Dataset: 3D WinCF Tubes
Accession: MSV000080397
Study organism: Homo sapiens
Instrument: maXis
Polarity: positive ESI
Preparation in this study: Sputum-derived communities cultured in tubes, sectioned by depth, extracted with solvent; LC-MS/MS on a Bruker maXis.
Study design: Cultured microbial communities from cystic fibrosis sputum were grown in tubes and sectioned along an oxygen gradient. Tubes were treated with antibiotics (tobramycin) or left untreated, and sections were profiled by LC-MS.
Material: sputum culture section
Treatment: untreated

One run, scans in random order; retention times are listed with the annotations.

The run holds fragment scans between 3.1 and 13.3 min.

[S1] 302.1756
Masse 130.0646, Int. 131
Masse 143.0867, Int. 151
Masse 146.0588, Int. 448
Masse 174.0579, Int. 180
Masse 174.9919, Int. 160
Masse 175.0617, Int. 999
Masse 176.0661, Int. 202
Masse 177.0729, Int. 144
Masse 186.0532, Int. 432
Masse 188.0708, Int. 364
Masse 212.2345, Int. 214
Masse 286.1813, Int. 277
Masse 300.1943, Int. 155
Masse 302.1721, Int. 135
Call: The ion is C18H24NO3+. (p = 0.98). Retention 9.4 min.
Annotated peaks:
- 130.0646 C9H8N+
- 146.0588 C9H8NO+
- 186.0532 C11H8NO2+
- 188.0708 C11H10NO2+
- 302.1721 C18H24NO3+ precursor

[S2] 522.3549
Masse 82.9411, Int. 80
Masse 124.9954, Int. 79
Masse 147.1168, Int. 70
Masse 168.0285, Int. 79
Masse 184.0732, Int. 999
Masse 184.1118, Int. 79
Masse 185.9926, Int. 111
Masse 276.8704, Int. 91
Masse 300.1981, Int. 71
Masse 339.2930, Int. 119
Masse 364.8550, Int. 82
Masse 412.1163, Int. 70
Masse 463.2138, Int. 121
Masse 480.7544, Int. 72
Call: The ion is C26H53NO7P+. Likely class: Glycerophospholipids. (p = 0.96). Retention 6.8 min.
Annotated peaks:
- 147.1168 C11H15+
- 168.0285 C7H6NO4+
- 184.0732 C5H15NO4P+
- 184.1118 C13H14N+

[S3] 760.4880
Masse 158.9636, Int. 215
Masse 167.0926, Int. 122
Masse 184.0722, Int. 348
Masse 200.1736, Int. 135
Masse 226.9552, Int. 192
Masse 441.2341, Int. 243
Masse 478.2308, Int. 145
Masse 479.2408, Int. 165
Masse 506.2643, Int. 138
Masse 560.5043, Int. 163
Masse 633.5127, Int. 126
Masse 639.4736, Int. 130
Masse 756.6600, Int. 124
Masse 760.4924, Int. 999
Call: Level 4: C43H71NO8P+. Retention 12.6 min.
Annotated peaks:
- 184.0722 C5H15NO4P+
- 478.2308 C25H37NO6P+
- 506.2643 C27H41NO6P+
- 560.5043 C36H66NO3+
- 639.4736 C37H68O6P+
- 760.4924 C43H71NO8P+ precursor

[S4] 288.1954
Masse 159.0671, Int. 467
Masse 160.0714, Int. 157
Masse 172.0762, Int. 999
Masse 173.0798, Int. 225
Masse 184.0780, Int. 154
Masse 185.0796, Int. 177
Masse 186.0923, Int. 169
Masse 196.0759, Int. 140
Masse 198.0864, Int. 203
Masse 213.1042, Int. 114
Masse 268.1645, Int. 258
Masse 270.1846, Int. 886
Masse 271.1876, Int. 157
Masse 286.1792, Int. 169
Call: The ion is C18H26NO2+. (p = 0.92). Retention 4.5 min.
Annotated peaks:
- 172.0762 C11H10NO+
- 186.0923 C12H12NO+
- 270.1846 C18H24NO+

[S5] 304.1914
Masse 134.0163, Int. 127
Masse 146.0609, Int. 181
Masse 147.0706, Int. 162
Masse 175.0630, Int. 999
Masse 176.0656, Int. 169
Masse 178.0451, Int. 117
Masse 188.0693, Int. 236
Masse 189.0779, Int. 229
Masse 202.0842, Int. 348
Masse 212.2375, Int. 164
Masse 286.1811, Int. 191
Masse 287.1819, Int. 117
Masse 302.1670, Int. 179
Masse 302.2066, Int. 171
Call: The ion is C18H26NO3+. (p = 0.96). Retention 8.0 min.
Annotated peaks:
- 146.0609 C9H8NO+
- 188.0693 C11H10NO2+
- 202.0842 C12H12NO2+
- 286.1811 C18H24NO2+
